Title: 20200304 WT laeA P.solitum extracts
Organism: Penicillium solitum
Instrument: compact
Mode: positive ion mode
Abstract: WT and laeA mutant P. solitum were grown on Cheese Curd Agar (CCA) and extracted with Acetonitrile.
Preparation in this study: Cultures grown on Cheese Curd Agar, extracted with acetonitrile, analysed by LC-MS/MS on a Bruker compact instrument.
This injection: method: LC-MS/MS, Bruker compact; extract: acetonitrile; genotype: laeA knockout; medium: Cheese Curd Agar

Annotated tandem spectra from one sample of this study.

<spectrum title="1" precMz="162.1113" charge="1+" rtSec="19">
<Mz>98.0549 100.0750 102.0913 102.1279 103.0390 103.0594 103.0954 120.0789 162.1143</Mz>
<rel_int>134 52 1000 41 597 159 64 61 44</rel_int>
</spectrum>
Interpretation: The ion is C7H16NO3+.
Peak assignments: 100.0750: C5H10NO+ (loss of C2H6O2); 102.0913: C5H12NO+ (loss of C2H4O2); 103.0390: C4H7O3+ (loss of C3H9N); 162.1143: C7H16NO3+ (precursor)

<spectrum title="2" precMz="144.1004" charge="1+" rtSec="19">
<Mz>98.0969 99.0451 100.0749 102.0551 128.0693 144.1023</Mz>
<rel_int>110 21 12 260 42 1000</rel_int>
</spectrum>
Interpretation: The ion is C7H14NO2+.
Peak assignments: 98.0969: C6H12N+ (loss of CH2O2); 99.0451: C5H7O2+ (loss of C2H7N); 100.0749: C5H10NO+ (loss of C2H4O); 102.0551: C4H8NO2+ (loss of C3H6); 128.0693: C6H10NO2+ (loss of CH4); 144.1023: C7H14NO2+ (precursor)

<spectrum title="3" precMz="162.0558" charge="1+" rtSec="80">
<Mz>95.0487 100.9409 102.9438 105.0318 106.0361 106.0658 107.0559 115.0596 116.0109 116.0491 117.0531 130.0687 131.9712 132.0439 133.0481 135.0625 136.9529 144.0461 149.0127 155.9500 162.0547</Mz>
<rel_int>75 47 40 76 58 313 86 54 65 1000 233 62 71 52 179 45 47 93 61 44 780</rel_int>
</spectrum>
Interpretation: Ion C9H8NO2+, likely [M+H]+ of C9H7NO2; structure open.
Peak assignments: 95.0487: C6H7O+ (loss of C3HNO); 105.0318: C7H5O+ (loss of C2H3NO); 106.0658: C7H8N+ (loss of C2O2); 116.0491: C8H6N+ (loss of CH2O2); 132.0439: C8H6NO+ (loss of CH2O); 144.0461: C9H6NO+ (loss of H2O); 162.0547: C9H8NO2+ (precursor)

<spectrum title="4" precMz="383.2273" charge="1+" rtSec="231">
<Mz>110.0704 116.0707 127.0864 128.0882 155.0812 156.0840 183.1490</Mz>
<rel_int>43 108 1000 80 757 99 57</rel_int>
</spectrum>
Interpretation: Ion C18H31N4O5+, likely [M+H]+ of C18H30N4O5; structure open. Class: Polypeptides.
Peak assignments: 110.0704: C5H8N3+; 116.0707: C5H10NO2+; 127.0864: C6H11N2O+; 155.0812: C7H11N2O2+; 183.1490: C10H19N2O+
Structure candidates for C18H30N4O5 [M+H]+, most likely first: CCC(C)C(NC(=O)C1CCCN1C(=O)CN)C(=O)N1CCCC1C(=O)O, p=18%; CC(C)CC(NC(=O)C1CCCN1C(=O)CN)C(=O)N1CCCC1C(=O)O (in silico), p=8%; not listed, p=74%

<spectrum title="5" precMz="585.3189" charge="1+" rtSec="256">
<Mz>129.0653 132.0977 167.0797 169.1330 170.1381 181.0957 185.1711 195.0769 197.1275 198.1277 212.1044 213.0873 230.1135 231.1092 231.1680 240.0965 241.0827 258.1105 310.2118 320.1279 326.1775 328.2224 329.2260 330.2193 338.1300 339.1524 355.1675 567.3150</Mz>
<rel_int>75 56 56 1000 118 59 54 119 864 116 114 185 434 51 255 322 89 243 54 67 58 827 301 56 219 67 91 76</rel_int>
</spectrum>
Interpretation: Ion C26H45N6O9+, likely [M+H]+ of C26H44N6O9; structure open. Class: Carboxylic acids and derivatives.
Peak assignments: 129.0653: C5H9N2O2+; 169.1330: C9H17N2O+; 195.0769: C9H11N2O3+; 197.1275: C10H17N2O2+; 198.1277: C14H16N+; 230.1135: C9H16N3O4+; 231.1092: C8H15N4O4+; 231.1680: C11H23N2O3+; 326.1775: C13H28NO8+; 338.1300: C10H20N5O8+; 355.1675: C13H27N2O9+; 567.3150: C26H43N6O8+ (loss of H2O)
Structure candidates for C26H44N6O9 [M+H]+, most likely first: CC(C)CC(NC(=O)C(NC(=O)C1CCCN1C(=O)C(CCC(=O)O)NC(=O)C(N)CCC(N)=O)C(C)C)C(=O)O, p=34%; not listed, p=66%

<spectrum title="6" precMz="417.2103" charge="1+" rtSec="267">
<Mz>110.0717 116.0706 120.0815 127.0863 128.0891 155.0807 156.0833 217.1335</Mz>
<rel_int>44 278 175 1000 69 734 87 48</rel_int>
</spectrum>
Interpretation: Ion C21H29N4O5+, likely [M+H]+ of C21H28N4O5; structure open. Class: Polypeptides.
Peak assignments: 110.0717: C5H8N3+; 116.0706: C5H10NO2+; 120.0815: C8H10N+; 127.0863: C6H11N2O+; 155.0807: C7H11N2O2+; 217.1335: C13H17N2O+
Structure candidates for C21H28N4O5 [M+H]+, most likely first: NCC(=O)N1CCCC1C(=O)NC(Cc1ccccc1)C(=O)N1CCCC1C(=O)O (in silico), p=21%; not listed, p=79%

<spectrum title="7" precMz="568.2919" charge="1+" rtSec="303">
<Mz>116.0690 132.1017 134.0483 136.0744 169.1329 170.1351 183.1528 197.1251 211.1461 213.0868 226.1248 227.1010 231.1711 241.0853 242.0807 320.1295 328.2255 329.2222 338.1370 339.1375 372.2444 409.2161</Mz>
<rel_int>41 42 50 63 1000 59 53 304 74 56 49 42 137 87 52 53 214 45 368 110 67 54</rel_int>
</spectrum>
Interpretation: Ion C26H42N5O9+, likely [M+H]+ of C26H41N5O9; structure open. Class: Polypeptides.
Peak assignments: 132.1017: C6H14NO2+; 169.1329: C9H17N2O+; 197.1251: C5H17N4O4+; 213.0868: C9H13N2O4+; 226.1248: C15H16NO+; 231.1711: C11H23N2O3+; 241.0853: C15H13O3+; 242.0807: C14H12NO3+; 338.1370: C15H20N3O6+
Structure candidates for C26H41N5O9 [M+H]+, most likely first: CC(C)CC(NC(=O)C(NC(=O)C1CCCN1C(=O)C(CCC(=O)O)NC(=O)C1CCC(=O)N1)C(C)C)C(=O)O (in silico), p=8%; CCC(C)C(NC(=O)C(NC(=O)C1CCCN1C(=O)C(CCC(=O)O)NC(=O)C1CCC(=O)N1)C(C)C)C(=O)O (in silico), p=3%; not listed, p=89%

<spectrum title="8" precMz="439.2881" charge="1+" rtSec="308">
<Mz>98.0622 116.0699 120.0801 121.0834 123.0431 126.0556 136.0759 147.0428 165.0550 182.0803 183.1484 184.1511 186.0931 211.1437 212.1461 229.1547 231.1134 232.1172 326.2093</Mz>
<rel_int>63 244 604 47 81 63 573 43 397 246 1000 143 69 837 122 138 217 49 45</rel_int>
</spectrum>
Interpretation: Ion C22H39N4O5+, likely [M+H]+ of C22H38N4O5; structure open.
Peak assignments: 116.0699: C5H10NO2+; 120.0801: C8H10N+; 123.0431: C7H7O2+; 126.0556: C6H8NO2+; 136.0759: C8H10NO+; 165.0550: C9H9O3+; 182.0803: C9H12NO3+; 183.1484: C10H19N2O+; 186.0931: C12H12NO+; 211.1437: C11H19N2O2+; 229.1547: C11H21N2O3+; 231.1134: C13H15N2O2+

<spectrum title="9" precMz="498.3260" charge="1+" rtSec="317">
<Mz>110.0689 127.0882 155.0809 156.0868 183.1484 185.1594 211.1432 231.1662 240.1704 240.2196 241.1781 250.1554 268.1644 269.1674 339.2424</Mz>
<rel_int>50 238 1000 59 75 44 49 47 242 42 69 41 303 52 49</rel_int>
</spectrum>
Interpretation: Ion C24H44N5O6+, likely [M+H]+ of C24H43N5O6; structure open.
Peak assignments: 127.0882: C6H11N2O+; 155.0809: C7H11N2O2+; 183.1484: C10H19N2O+; 211.1432: C11H19N2O2+; 240.1704: C12H22N3O2+; 240.2196: C12H26N5+; 241.1781: C14H25O3+; 250.1554: C13H20N3O2+

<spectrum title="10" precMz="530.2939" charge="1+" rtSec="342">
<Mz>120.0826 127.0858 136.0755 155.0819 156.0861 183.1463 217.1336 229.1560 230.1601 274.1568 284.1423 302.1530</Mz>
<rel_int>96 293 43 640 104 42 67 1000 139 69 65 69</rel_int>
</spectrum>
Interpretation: Ion C27H40N5O6+, likely [M+H]+ of C27H39N5O6; structure open. Class: Polypeptides.
Peak assignments: 120.0826: C8H10N+; 127.0858: C6H11N2O+; 136.0755: C8H10NO+; 155.0819: C7H11N2O2+; 217.1336: C13H17N2O+; 229.1560: C11H21N2O3+; 302.1530: C16H20N3O3+
Structure candidates for C27H39N5O6 [M+H]+, most likely first: CCC(C)C(NC(=O)C1CCCN1C(=O)C(Cc1ccccc1)NC(=O)C1CCCN1C(=O)CN)C(=O)O, p=49%; CC(C)CC(NC(=O)C1CCCN1C(=O)C(Cc1ccccc1)NC(=O)C1CCCN1C(=O)CN)C(=O)O, p=21%; not listed, p=30%

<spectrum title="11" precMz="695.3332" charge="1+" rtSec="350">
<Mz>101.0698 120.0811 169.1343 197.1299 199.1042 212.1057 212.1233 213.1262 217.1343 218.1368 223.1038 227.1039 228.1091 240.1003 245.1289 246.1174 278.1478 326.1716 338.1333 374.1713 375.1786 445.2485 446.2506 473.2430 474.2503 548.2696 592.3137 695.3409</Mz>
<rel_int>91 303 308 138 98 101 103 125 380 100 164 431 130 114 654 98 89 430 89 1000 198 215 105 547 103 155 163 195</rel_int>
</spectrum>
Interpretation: Ion C35H47N6O9+, likely [M+H]+ of C35H46N6O9; structure open.
Peak assignments: 120.0811: C8H10N+; 169.1343: C9H17N2O+; 197.1299: C10H17N2O2+; 199.1042: C4H15N4O5+; 212.1233: C6H18N3O5+; 213.1262: C15H17O+; 217.1343: C13H17N2O+; 223.1038: C6H15N4O5+; 245.1289: C14H17N2O2+; 246.1174: C8H16N5O4+; 592.3137: C32H42N5O6+; 695.3409: C35H47N6O9+ (precursor)
Structure candidates for C35H46N6O9 [M+H]+, most likely first: CC(C)C(NC(=O)C(CCC(=O)O)NC(=O)C1CCCN1C(=O)C(N)Cc1ccccc1)C(=O)NC(Cc1ccccc1)C(=O)NCC(=O)O (in silico), p=23%; not listed, p=77%

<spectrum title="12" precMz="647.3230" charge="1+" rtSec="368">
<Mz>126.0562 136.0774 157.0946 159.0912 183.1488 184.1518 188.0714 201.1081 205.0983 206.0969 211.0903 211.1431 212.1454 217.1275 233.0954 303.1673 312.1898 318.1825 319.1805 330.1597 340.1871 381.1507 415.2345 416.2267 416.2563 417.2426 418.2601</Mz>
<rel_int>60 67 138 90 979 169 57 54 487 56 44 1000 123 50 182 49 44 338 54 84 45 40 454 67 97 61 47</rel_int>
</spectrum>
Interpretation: Ion C31H47N6O7S+, likely [M+H]+ of C31H46N6O7S; structure open.
Peak assignments: 126.0562: C6H8NO2+; 159.0912: C10H11N2+; 183.1488: C10H19N2O+; 188.0714: C11H10NO2+; 211.1431: C11H19N2O2+

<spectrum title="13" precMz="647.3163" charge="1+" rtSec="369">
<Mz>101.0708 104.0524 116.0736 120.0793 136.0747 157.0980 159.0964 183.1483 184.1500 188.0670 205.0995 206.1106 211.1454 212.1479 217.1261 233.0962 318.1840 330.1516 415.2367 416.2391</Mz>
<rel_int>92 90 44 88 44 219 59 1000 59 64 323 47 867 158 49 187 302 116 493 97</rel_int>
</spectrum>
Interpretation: Ion C31H47N6O7S+, likely [M+H]+ of C31H46N6O7S; structure open.
Peak assignments: 101.0708: C4H9N2O+; 104.0524: C4H10NS+; 120.0793: C8H10N+; 136.0747: C8H10NO+; 157.0980: C7H13N2O2+; 159.0964: C7H15N2S+; 183.1483: C10H19N2O+; 188.0670: C6H10N3O4+; 211.1454: C11H19N2O2+; 217.1261: C11H21O2S+

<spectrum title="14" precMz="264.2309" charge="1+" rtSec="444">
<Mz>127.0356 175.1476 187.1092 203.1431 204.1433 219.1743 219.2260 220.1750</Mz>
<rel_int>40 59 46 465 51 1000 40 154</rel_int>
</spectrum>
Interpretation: The ion is C17H30NO+. Class: Benzene and substituted derivatives.
Peak assignments: 175.1476: C13H19+ (loss of C4H11NO); 219.1743: C15H23O+ (loss of C2H7N)

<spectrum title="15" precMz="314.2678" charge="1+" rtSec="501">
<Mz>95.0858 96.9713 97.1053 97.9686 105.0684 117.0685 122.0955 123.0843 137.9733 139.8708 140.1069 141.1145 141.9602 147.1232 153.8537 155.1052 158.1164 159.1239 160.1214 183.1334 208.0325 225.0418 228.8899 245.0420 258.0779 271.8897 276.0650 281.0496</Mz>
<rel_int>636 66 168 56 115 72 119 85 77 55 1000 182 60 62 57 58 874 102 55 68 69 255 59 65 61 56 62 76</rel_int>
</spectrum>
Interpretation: The ion is C18H36NO3+.
Peak assignments: 95.0858: C7H11+; 105.0684: C8H9+; 117.0685: C9H9+; 122.0955: C8H12N+; 140.1069: C8H14NO+; 155.1052: C9H15O2+; 158.1164: C8H16NO2+

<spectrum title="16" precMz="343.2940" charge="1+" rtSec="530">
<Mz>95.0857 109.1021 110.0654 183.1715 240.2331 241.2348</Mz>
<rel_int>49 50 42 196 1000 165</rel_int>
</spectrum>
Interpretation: The ion is C19H39N2O3+. Class: Carboxylic acids and derivatives.
Peak assignments: 95.0857: C7H11+; 109.1021: C8H13+; 240.2331: C15H30NO+

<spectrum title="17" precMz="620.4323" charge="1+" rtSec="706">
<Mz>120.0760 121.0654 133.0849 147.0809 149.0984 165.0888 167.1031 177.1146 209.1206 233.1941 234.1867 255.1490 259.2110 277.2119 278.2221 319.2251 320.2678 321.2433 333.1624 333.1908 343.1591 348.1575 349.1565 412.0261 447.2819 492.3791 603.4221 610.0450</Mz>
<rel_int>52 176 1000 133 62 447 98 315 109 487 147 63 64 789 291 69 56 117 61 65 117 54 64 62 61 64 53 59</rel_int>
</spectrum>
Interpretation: The ion is C32H62NO10+.
Peak assignments: 121.0654: C8H9O+; 133.0849: C6H13O3+; 147.0809: C10H11O+; 234.1867: C15H24NO+; 319.2251: C20H31O3+; 321.2433: C20H33O3+; 333.1908: C16H29O7+; 343.1591: C13H27O10+

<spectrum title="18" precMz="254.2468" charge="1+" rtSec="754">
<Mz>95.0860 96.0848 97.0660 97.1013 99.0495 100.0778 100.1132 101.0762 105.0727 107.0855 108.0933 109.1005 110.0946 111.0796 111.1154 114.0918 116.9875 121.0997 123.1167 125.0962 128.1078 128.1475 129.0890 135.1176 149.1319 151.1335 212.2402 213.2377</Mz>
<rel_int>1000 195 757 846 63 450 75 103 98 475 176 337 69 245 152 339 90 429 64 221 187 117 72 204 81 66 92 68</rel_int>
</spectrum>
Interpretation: The ion is C16H32NO+.
Peak assignments: 95.0860: C7H11+; 97.0660: C6H9O+; 97.1013: C7H13+; 100.1132: C6H14N+; 107.0855: C8H11+; 109.1005: C8H13+; 110.0946: C7H12N+; 111.0796: C7H11O+; 111.1154: C8H15+; 114.0918: C6H12NO+; 121.0997: C9H13+; 123.1167: C9H15+; 125.0962: C8H13O+; 128.1078: C7H14NO+; 135.1176: C10H15+

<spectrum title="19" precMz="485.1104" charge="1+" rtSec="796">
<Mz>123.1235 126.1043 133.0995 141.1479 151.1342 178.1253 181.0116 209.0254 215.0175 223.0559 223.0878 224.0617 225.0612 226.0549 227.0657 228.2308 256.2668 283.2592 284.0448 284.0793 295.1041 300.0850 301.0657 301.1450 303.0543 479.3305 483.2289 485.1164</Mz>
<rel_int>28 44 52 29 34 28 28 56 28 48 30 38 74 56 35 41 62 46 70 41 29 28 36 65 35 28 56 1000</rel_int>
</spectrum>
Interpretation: The ion is C23H21F3N2NaO3S+. This ion alone may not settle the call.

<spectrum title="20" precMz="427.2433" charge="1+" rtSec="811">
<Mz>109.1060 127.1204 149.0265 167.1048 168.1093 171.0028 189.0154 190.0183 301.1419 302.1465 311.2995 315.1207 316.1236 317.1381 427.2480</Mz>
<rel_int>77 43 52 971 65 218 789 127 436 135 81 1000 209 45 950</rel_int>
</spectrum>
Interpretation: Ion C24H36NaO5+, likely [M+Na]+ of C24H36O5; structure open. Class: Benzene and substituted derivatives.
Peak assignments: 189.0154: C8H6NaO4+; 315.1207: C16H20NaO5+; 427.2480: C24H36NaO5+ (precursor)
Structure candidates for C24H36O5 [M+Na]+, most likely first: CCCCC(CC)COC(=O)c1ccccc1C(=O)OCC(CC)CCC(C)=O (in silico), p=8%; 2-O-octanoyl 1-O-octyl benzene-1,2-dicarboxylate, CCCCCCCCOC(=O)c1ccccc1C(=O)OC(=O)CCCCCCC, p=5%; not listed, p=87%
